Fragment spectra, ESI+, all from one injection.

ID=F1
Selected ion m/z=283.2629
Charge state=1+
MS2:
265.2522  999 C18H33O+ loss of H2O
247.2426  647 C18H31+ loss of 2 H2O
283.2603  315 precursor
153.1273  313 C10H17O+ loss of C8H18O
149.1321  270 C11H17+ loss of C7H18O2
139.1118  244 C9H15O+ loss of C9H20O
135.1187  199
97.1023  193 C7H13+ loss of C11H22O2
95.0876  184
195.1803  181
177.1619  175
167.1446  167
185.1523  158 C11H21O2+ loss of C7H14
163.1454  155
171.1388  151 C10H19O2+ loss of C8H16
143.1062  137 C8H15O2+ loss of C10H20
227.1954  134
121.0979  129
125.0943  117 C8H13O+ loss of C10H22O
97.0657  108 C6H9O+ loss of C12H26O
199.1671  106 C12H23O2+ loss of C6H12
71.0854  104 C5H11+
129.0936  100
111.1181  90
111.0798  86 C7H11O+ loss of C11H24O
213.1874  85
125.1340  82
123.1194  81
157.1304  78
223.2359  75
81.0682  74 C6H9+
109.0996  74 C8H13+ loss of C10H22O2
191.1859  74
113.1343  71
241.2198  69
99.1114  67
Assignment: Composition C18H35O2+; not identified further. tR 6.4 min.

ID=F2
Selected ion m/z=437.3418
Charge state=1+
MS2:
437.3396  999 precursor
191.1800  526 C14H23+
247.1691  377 C16H23O2+ loss of C14H22
391.3351  337 C29H43+ loss of CH2O2
201.1629  263 C15H21+
95.0888  221
203.1754  173
221.1481  95
353.2397  91
159.1187  90
119.0853  87 C9H11+
327.2343  85
217.1939  82 C16H25+
205.1956  77 C15H25+
241.1891  71
175.1469  66 C13H19+
285.1826  64 C19H25O2+ loss of C11H20
341.2434  61 C23H33O2+ loss of C7H12
187.1474  59 C14H19+
215.1755  56
145.0992  53
211.1501  53
131.0833  51
346.0672  45
355.2658  45
233.1587  43
135.1147  40
213.1944  38
107.0832  37
273.1822  37 C18H25O2+ loss of C12H20
259.1880  36
137.1302  35
127.0717  35
105.0685  33 C8H9+
109.1004  32 C8H13+
191.0336  32
Assignment: Composition C30H45O2+; not identified further. Likely class: Prenol lipids. tR 6.7 min.

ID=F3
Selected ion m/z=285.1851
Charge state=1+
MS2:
285.1837  999 precursor
229.1217  165 C15H17O2+ loss of C4H8
215.1036  105
243.1378  95 C16H19O2+ loss of C3H6
191.1045  74 C12H15O2+ loss of C7H10
227.1073  65 C15H15O2+ loss of C4H10
165.0806  64
185.0966  54 C13H13O+ loss of C6H12O
205.1289  49
187.0781  43
201.1039  36
200.0913  35
217.1201  28 C14H17O2+ loss of C5H8
225.1288  25 C16H17O+ loss of C3H8O
214.0990  25
219.1387  23 C14H19O2+ loss of C5H6
257.1526  23 C17H21O2+ loss of C2H4
215.1460  22
195.0797  20
137.0623  20
148.1879  19
183.0727  19
102.1202  18
123.0454  17
242.1309  17
197.0952  16 C14H13O+ loss of C5H12O
228.1073  16
89.8636  16
189.0791  16
228.1283  15
270.1604  15
174.8344  15
174.0651  14
256.1431  14
169.0993  13 C13H13+ loss of C6H12O2
203.1073  12 C13H15O2+ loss of C6H10
Assignment: Composition C19H25O2+; not identified further. tR 6.8 min.

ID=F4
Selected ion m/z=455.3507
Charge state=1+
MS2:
437.3365  999 C30H45O2+ loss of H2O
455.3521  677 precursor
247.1688  672 C16H23O2+
187.1457  559
409.3466  535 C29H45O+ loss of CH2O2
203.1816  415
391.3328  352 C29H43+ loss of CH2O2 + H2O
163.1472  330 C12H19+
215.1756  302
92.1031  275
171.1156  272 C13H15+
175.1477  247 C13H19+
229.1867  235
161.1351  202
91.0567  195
207.1755  187 C14H23O+
438.3586  180
229.2108  170
159.1126  160
255.2120  155 C19H27+
307.2365  150
192.1836  135
133.1023  130
135.1190  130
173.1302  130
191.1707  130
118.1274  125
131.0917  117
109.0649  115 C7H9O+
287.1934  115
123.1183  107
206.1104  107
205.1212  105 C13H17O2+
335.2720  105 C25H35+ loss of C5H12O3
207.1391  97 C13H19O2+
235.1966  97
Assignment: Composition C30H47O3+; not identified further. tR 6.8 min.

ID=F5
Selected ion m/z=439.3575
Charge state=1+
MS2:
439.3551  999 precursor
191.1789  559 C14H23+
203.1779  441 C15H23+
393.3546  229
189.1667  215
249.1824  214 C16H25O2+ loss of C14H22
217.1911  169
261.1859  137 C17H25O2+ loss of C13H22
201.1626  105 C15H21+
231.2092  105 C17H27+
119.0837  94 C9H11+
109.1030  78
193.1901  73
247.1709  73
249.2142  58
367.2932  52
95.0862  51 C7H11+
177.1599  50
123.1142  49
235.1698  48 C15H23O2+
217.0551  45
107.0874  45
219.1366  45 C14H19O2+
97.0992  44
191.2235  42
263.2012  41 C17H27O2+ loss of C13H20
221.1483  40
315.2265  40
259.1660  39
157.0983  39
283.2449  38
355.2625  38 C24H35O2+ loss of C6H12
315.2513  37
205.1930  36 C15H25+
269.2245  35 C20H29+ loss of C10H18O2
121.1042  34
Assignment: Composition C30H47O2+; not identified further. Likely class: Prenol lipids. tR 6.9 min.
Chance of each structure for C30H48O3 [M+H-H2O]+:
  Dulcioic acid, CC1C(C(=O)O)CCC2(C)CCC3(C)C(=CCC4C5(C)CCC(O)C(C)(C)C5CCC43C)C12 0.10
  Maprounic acid b805169k075, CC1CCC2(C)CCC3(C)C(=CCC4C5(C)CCC(O)C(C)(C)C5CCC43C)C2C1C(=O)O 0.06
  CC(C)C1CCC2C3=CCC4C5(C)CCC(O)C(C)(C)C5CCC4(C)C3(C)CCC21C(=O)O 0.03
  other 0.81

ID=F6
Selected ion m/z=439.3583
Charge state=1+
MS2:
439.3564  999 precursor
137.1323  383 C10H17+
393.3499  206 C29H45+ loss of CH2O2
95.0872  150
259.1709  132 C17H23O2+ loss of C13H24
123.1171  130 C9H15+
173.1342  105
179.1840  98
215.1776  86 C16H23+
287.2029  84
245.1522  83 C16H21O2+ loss of C14H26
149.1306  79 C11H17+
261.1896  70
151.1462  69 C11H19+
187.1507  66
191.1771  59 C14H23+
135.1164  59 C10H15+
301.2101  58
241.1943  56 C18H25+ loss of C12H22O2
243.2137  55
109.1008  54 C8H13+
205.1927  49 C15H25+
219.1390  48 C14H19O2+
83.0853  48 C6H11+
213.1692  46
227.1844  45
145.0962  43
163.1562  42
121.1034  39
199.1463  39 C15H19+
185.1306  37 C14H17+
269.2245  32 C20H29+ loss of C10H18O2
233.1573  31
175.1507  30
273.1909  30
421.3520  29
Assignment: Composition C30H47O2+; not identified further. tR 7.0 min.

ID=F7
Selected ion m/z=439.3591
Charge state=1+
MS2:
439.3569  999 precursor
393.3513  298 C29H45+ loss of CH2O2
137.1330  244 C10H17+
123.1179  161 C9H15+
179.1780  160 C13H23+
109.1006  154 C8H13+
259.1694  141 C17H23O2+ loss of C13H24
95.0842  104 C7H11+
213.1639  76 C16H21+
255.2106  75 C19H27+ loss of C11H20O2
187.1495  64
199.1474  57 C15H19+
289.2199  56
215.1809  51
151.1500  51
149.1336  50
287.1982  50 C19H27O2+ loss of C11H20
173.1322  49 C13H17+
201.1595  47
243.2131  46
241.1951  40 C18H25+ loss of C12H22O2
233.1528  39 C15H21O2+
315.2290  36 C21H31O2+ loss of C9H16
191.1799  35 C14H23+
203.1816  35
269.2268  33 C20H29+ loss of C10H18O2
175.1416  32
301.2152  28 C20H29O2+ loss of C10H18
83.0861  27 C6H11+
394.3593  25
159.1166  25 C12H15+
81.0693  24 C6H9+
217.1977  23
133.1034  22
177.1613  22
303.2319  22 C20H31O2+ loss of C10H16
Assignment: Composition C30H47O2+; not identified further. Likely class: Prenol lipids. tR 7.0 min.

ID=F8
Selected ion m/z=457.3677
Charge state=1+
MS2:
411.3588  999 C29H47O+ loss of CH2O2
439.3553  265 C30H47O2+ loss of H2O
203.1815  229
457.3707  204 precursor
163.1485  199 C12H19+
297.2656  165
189.1627  114 C14H21+
191.1764  90
229.2049  74
201.1631  71 C15H21+
119.0887  58
190.1333  58
121.0995  56 C9H13+
341.2796  54
93.0672  52
111.1154  52 C8H15+
283.2085  52
205.1869  50
233.1858  50
109.1003  48 C8H13+
161.1277  48
153.0849  47
388.1581  47
453.8961  43
133.1001  42 C10H13+
233.2283  42
315.2718  39
217.1953  38
210.7571  36
394.3514  33
412.3730  33
182.8444  32
439.4100  32
120.0975  30
197.8218  30
243.1997  29
Assignment: Composition C30H49O3+; not identified further. Likely class: Prenol lipids. tR 7.1 min.
Chance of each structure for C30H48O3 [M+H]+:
  Betulinic Acid, C=C(C)C1CCC2(C(=O)O)CCC3(C)C(CCC4C5(C)CCC(O)C(C)(C)C5CCC43C)C12 0.15
  Ursolic acid, CC1CCC2(C(=O)O)CCC3(C)C(=CCC4C5(C)CCC(O)C(C)(C)C5CCC43C)C2C1C 0.04
  other 0.81

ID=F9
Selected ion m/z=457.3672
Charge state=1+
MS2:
411.3602  999 C29H47O+ loss of CH2O2
439.3595  165 C30H47O2+ loss of H2O
191.1770  147
203.1786  143 C15H23+
231.2084  102 C17H27+
457.3689  101 precursor
297.2590  98 C22H33+ loss of C8H16O3
315.2717  85
393.3519  78 C29H45+ loss of CH2O2 + H2O
163.1476  75 C12H19+
207.1744  54 C14H23O+
263.1987  54 C17H27O2+ loss of C13H22O
95.0838  51 C7H11+
249.1830  51 C16H25O2+
187.1458  49 C14H19+
177.1658  41
107.0894  39
135.1154  39
261.2311  37
175.1463  37
235.1688  33
219.2122  29
121.0971  28
247.1624  26
217.1970  25
247.2430  25
93.0804  24
119.0885  22
151.1427  22
181.1624  21
329.2850  21
201.1598  21
297.1660  21
Assignment: Ion C30H49O3+, likely [M+H]+ of C30H48O3; structure open. Likely class: Prenol lipids. tR 7.1 min.
Chance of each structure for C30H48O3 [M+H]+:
  Ursolic acid, CC1CCC2(C(=O)O)CCC3(C)C(=CCC4C5(C)CCC(O)C(C)(C)C5CCC43C)C2C1C 0.14
  CC(C)C1CCC2(C(=O)O)CCC3(C)C(CCC4C5(C)CCC(=O)C(C)(C)C5CCC43C)C12 0.11
  Oleanolic acid, CC1(C)CCC2(C(=O)O)CCC3(C)C(=CCC4C5(C)CCC(O)C(C)(C)C5CCC43C)C2C1 0.08
  Bacosine, C=C(C)C1CCC2(C)CCC3(C(=O)O)C(CCC4C5(C)CCC(O)C(C)(C)C5CCC43C)C12 0.04
  28-oxoallobetulin, CC1(C)CCC23CCC4(C)C(CCC5C6(C)CCC(O)C(C)(C)C6CCC54C)C2C1OC3=O 0.04
  other 0.59

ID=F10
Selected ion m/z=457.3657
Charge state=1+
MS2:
411.3638  999 C29H47O+ loss of CH2O2
457.3659  848 precursor
203.1772  347 C15H23+
315.2654  345 C22H35O+ loss of C8H14O2
191.1764  337
163.1515  234
205.1960  202 C15H25+
161.1326  153 C12H17+
229.1960  147 C17H25+
190.1745  145
189.1669  128
201.1575  121
149.1335  119 C11H17+
439.3810  119
109.1003  115 C8H13+
119.0888  107
165.0909  107 C10H13O2+
177.1768  107
95.0853  104 C7H11+
247.1686  100 C16H23O2+
179.1058  98 C11H15O2+
223.1687  98 C14H23O2+
110.0513  96
107.0831  94
269.2142  94
243.2091  92 C18H27+
393.3494  87 C29H45+ loss of CH2O2 + H2O
227.1749  81
191.1462  77
274.2641  77
335.0467  75
400.3272  75
231.1745  72 C16H23O+
388.0721  68
411.3161  66
175.1451  60
Assignment: Composition C30H49O3+; not identified further. tR 7.2 min.

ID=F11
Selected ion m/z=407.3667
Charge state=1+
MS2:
407.3665  999 precursor
203.1779  268 C15H23+
217.1944  240 C16H25+ loss of C14H22
189.1628  150 C14H21+
213.1622  146 C16H21+ loss of C14H26
161.1373  136
135.1180  128
231.2154  128
187.1447  112
283.2307  96
269.2250  93 C20H29+ loss of C10H18
149.1316  85 C11H17+
173.1355  77
159.1177  76 C12H15+
121.0995  75 C9H13+
175.1476  75 C13H19+
137.1301  72
147.1107  72
109.0982  71
119.0865  70 C9H11+
123.1117  68
191.1791  65 C14H23+
339.1564  65
243.2121  61 C18H27+ loss of C12H20
215.1755  57
107.0851  50 C8H11+
243.2338  47
259.2390  42 C19H31+ loss of C11H16
151.0941  41
245.2314  26
Assignment: Composition C30H47+; not identified further. tR 7.2 min.

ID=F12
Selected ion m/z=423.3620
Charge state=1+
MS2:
423.3625  999 precursor
137.1319  316 C10H17+
179.1776  151 C13H23+
395.3651  103 C29H47+ loss of CO
257.2260  77 C19H29+ loss of C11H18O
405.3453  67
135.1151  52 C10H15+
271.2299  51
267.2079  46 C20H27+ loss of C10H20O
215.1795  43 C16H23+
81.0730  42
171.1185  40
123.1133  40
395.4018  39
163.1526  38
227.1812  38
95.0852  37 C7H11+
229.1914  37
177.1609  35
191.1810  35
245.1929  32
243.2110  29 C18H27+ loss of C12H20O
151.1483  27 C11H19+
203.1433  24 C14H19O+
349.2916  23
144.0978  21
106.0835  20
363.2837  20
240.1862  19
121.1017  18 C9H13+
245.2282  18
93.0691  18 C7H9+
203.1723  18
109.0608  17
133.1001  17 C10H13+
107.0871  17
Assignment: Composition C30H47O+; not identified further. tR 7.9 min.

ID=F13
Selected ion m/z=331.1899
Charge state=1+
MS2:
285.1844  999 C19H25O2+ loss of CH2O2
331.1916  546 precursor
267.1727  356 C19H23O+ loss of CH2O2 + H2O
215.1046  354 C14H15O2+ loss of C6H12O2
243.1352  202 C16H19O2+ loss of C4H8O2
191.1047  156 C12H15O2+ loss of C8H12O2
303.1924  102 C19H27O3+ loss of CO
225.1256  96 C16H17O+ loss of C4H10O3
217.1277  85
229.1215  56 C15H17O2+ loss of C5H10O2
199.1077  53
313.1772  51 C20H25O3+ loss of H2O
249.1705  41
197.0993  38
257.1893  33 C18H25O+ loss of C2H2O3
167.0839  30
187.0835  30
201.0952  30
265.2943  27
223.1089  27
263.1809  27
169.0942  26
181.0930  26
207.1161  26
263.1261  25 C15H19O4+ loss of C5H8
215.1489  25
203.1131  24
213.1649  23
242.1340  23
244.1365  23
271.1253  23
213.1271  23
161.0568  22
224.1524  22
288.1676  22
235.1324  21
Assignment: Formula C20H26O4, ion [M+H]+. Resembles carnosol (CC(C)c1cc2c(c(O)c1O)C13CCCC(C)(C)C1CC2OC3=O) but not peak for peak; possibly an isomer. Compound class: Prenol lipids. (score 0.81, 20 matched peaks). tR 8.0 min.

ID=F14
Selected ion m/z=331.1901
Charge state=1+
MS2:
285.1825  999 C19H25O2+ loss of CH2O2
331.1907  555 precursor
215.1066  536 C14H15O2+ loss of C6H12O2
267.1719  334 C19H23O+ loss of CH2O2 + H2O
225.1284  181 C16H17O+ loss of C4H10O3
243.1375  125 C16H19O2+ loss of C4H8O2
191.1069  98 C12H15O2+ loss of C8H12O2
303.1931  91 C19H27O3+ loss of CO
229.1231  81 C15H17O2+ loss of C5H10O2
200.0823  65
289.1430  48 C17H21O4+ loss of C3H6
242.1263  41
245.1598  40
197.0967  36 C14H13O+ loss of C6H14O3
179.1017  32
189.0872  31
183.0822  30
257.1929  29
173.0609  29
201.0851  28
227.1071  28
163.0762  26 C10H11O2+ loss of C10H16O2
181.1062  26
271.1334  26 C17H19O3+ loss of C3H8O
217.1186  24
211.1349  23
205.1152  23
196.9862  21
207.1131  21
201.0640  21
171.0775  20
271.1906  20
Assignment: Formula C20H26O4, ion [M+H]+. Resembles carnosol (CC(C)c1cc2c(c(O)c1O)C13CCCC(C)(C)C1CC2OC3=O) but not peak for peak; possibly an isomer. Belongs to Prenol lipids. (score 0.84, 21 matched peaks). tR 8.1 min.

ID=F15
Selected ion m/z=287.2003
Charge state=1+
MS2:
287.2010  999 precursor
191.1057  758 C12H15O2+ loss of C7H12
245.1527  581 C16H21O2+ loss of C3H6
214.1364  371
205.1261  299
149.0607  288 C9H9O2+ loss of C10H18
217.1194  248
163.0737  198 C10H11O2+ loss of C9H16
175.0754  164 C11H11O2+ loss of C8H16
189.0972  124
206.1223  119
269.1917  115 C19H25O+ loss of H2O
203.1051  106 C13H15O2+ loss of C6H12
170.0733  97
157.0683  92
242.1317  86
165.0860  83
229.1330  83
264.0209  77
243.1412  70
175.1137  63
219.9200  59
Assignment: Composition C19H27O2+; not identified further. Likely class: Prenol lipids. Possibly formed in the source. tR 8.4 min.

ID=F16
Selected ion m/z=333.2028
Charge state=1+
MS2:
287.1992  999 C19H27O2+ loss of CH2O2
175.0737  249 C11H11O2+ loss of C9H18O2
217.1264  184
245.1550  160 C16H21O2+ loss of C4H8O2
225.1236  108
191.1073  104 C12H15O2+ loss of C8H14O2
177.0944  84
149.0555  39
289.7863  39
Assignment: C20H28O4, [M+H]+: Carnosic acid or an isomer (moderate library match). OC(=O)C12CCCC(C)(C)C1CCc1cc(C(C)C)c(O)c(O)c12. Class: Lipids and lipid-like molecules > Prenol lipids. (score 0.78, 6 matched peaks). tR 8.5 min.

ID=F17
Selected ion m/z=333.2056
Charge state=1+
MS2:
287.1993  999 C19H27O2+ loss of CH2O2
245.1525  448 C16H21O2+ loss of C4H8O2
149.0590  258 C9H9O2+ loss of C11H20O2
191.1061  148 C12H15O2+ loss of C8H14O2
126.9730  99
175.0766  99
218.1308  94
269.1912  88 C19H25O+ loss of CH2O2 + H2O
217.1220  80 C14H17O2+ loss of C6H12O2
121.0623  69
242.9517  66
166.9941  58
227.1419  55
75.9923  49
259.2518  47
Assignment: Tentative: Carnosic acid (C20H28O4, [M+H]+), CC(C)c1cc2c(c(O)c1O)C1(C(=O)O)CCCC(C)(C)C1CC2, or a close isomer. Class: Lipids and lipid-like molecules / Prenol lipids. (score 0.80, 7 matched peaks). tR 8.8 min.

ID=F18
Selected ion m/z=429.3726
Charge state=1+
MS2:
429.3719  999 precursor
165.0915  368 C10H13O2+
205.1192  109
163.1109  84 C11H15O+
177.0890  60 C11H13O2+
191.1068  58 C12H15O2+
219.1329  41
175.1120  25 C12H15O+
233.1525  20 C15H21O2+ loss of C14H28
166.0939  19
303.2283  19 C20H31O2+ loss of C9H18
149.1013  17
203.1039  17
204.1159  16
189.1259  15 C13H17O+
160.0869  15
190.1004  15
135.1185  15
139.0737  14
173.1292  14
177.1251  14
345.2674  14
137.0957  13
285.2188  13
401.3331  12
95.0833  12
151.0795  12
201.1219  12
159.1478  11
317.2408  10
83.0914  10
165.1230  10
191.1461  9
279.2711  9
143.1734  9
163.1432  9
Assignment: Composition C29H49O2+; not identified further. Likely class: Prenol lipids. tR 9.0 min.
Chance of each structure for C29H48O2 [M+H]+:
  Cc1c(C)c2c(c(C)c1O)CCC(C)(C=CCC(C)CCCC(C)CCCC(C)C)O2 0.26
  other 0.74

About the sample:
Organism: Rosmarinus officinalis
Mass spectrometer: Maxis II qTOF
Study design: 3D molecular cartography of a rosemary plant, mapping metabolite distribution across plant zones and organs (leaf, stem, flower). Samples were taken from numbered zones of one plant, with solvent blanks included.
This injection: material: leaf; method: Maxis II qTOF; setting: plant zone 2
Study: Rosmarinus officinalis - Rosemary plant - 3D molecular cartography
